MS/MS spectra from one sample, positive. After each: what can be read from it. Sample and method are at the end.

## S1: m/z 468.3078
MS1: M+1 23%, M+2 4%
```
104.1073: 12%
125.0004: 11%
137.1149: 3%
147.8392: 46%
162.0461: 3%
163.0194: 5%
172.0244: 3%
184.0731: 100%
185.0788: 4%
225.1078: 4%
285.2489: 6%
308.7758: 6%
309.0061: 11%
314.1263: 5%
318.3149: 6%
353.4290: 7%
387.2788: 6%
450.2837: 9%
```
[M+H]+ of LPC 14:0, C22H46NO7P (rule-based lipid annotation). Branching and the place of the chain on the backbone are not determined. It comes off at 531 s. Collision energy 15.
Peak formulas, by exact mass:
104.1073 C5H14NO+
125.0004 C2H6O4P+
184.0731 C5H15NO4P+

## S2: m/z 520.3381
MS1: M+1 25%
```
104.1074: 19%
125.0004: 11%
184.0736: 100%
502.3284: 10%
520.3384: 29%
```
Level 3: LPC 18:2 | C26H50NO7P | [M+H]+. It comes off at 556 s. Collision energy 15.
Peak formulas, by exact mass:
104.1074 C5H14NO+
125.0004 C2H6O4P+
184.0736 C5H15NO4P+
502.3284 C26H49NO6P+ (H2O lost)
520.3384 C26H51NO7P+ precursor

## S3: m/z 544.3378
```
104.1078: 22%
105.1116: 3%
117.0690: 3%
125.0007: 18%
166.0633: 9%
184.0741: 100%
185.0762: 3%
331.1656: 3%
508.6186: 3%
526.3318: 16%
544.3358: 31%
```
[M+H]+ of LPC 20:4, C28H50NO7P (rule-based lipid annotation). The chain is known only by its carbons and double bonds. It comes off at 560 s. Collision energy 15.
Peak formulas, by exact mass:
104.1078 C5H14NO+
125.0007 C2H6O4P+
166.0633 C5H13NO3P+
526.3318 C28H49NO6P+ (H2O lost)
544.3358 C28H51NO7P+ precursor

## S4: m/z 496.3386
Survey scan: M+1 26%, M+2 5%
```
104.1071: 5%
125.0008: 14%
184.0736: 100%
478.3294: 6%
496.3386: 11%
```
Level 3: LPC 16:0 | C24H50NO7P | [M+H]+. It comes off at 568 s. Collision energy 15.
Peak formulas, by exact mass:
104.1071 C5H14NO+
125.0008 C2H6O4P+
184.0736 C5H15NO4P+
478.3294 C24H49NO6P+ (H2O lost)
496.3386 C24H51NO7P+ precursor

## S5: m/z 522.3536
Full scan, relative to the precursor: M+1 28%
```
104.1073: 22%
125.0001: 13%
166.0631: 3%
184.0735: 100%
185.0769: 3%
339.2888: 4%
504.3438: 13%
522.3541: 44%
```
Level 3: LPC 18:1 | C26H52NO7P | [M+H]+. Double-bond position and branching are not determined. It comes off at 584 s. Collision energy 15.
Peak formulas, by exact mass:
104.1073 C5H14NO+
125.0001 C2H6O4P+
184.0735 C5H15NO4P+
504.3438 C26H51NO6P+ (H2O lost)
522.3541 C26H53NO7P+ precursor

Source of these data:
MS platform: Waters SYNAPT G2-S
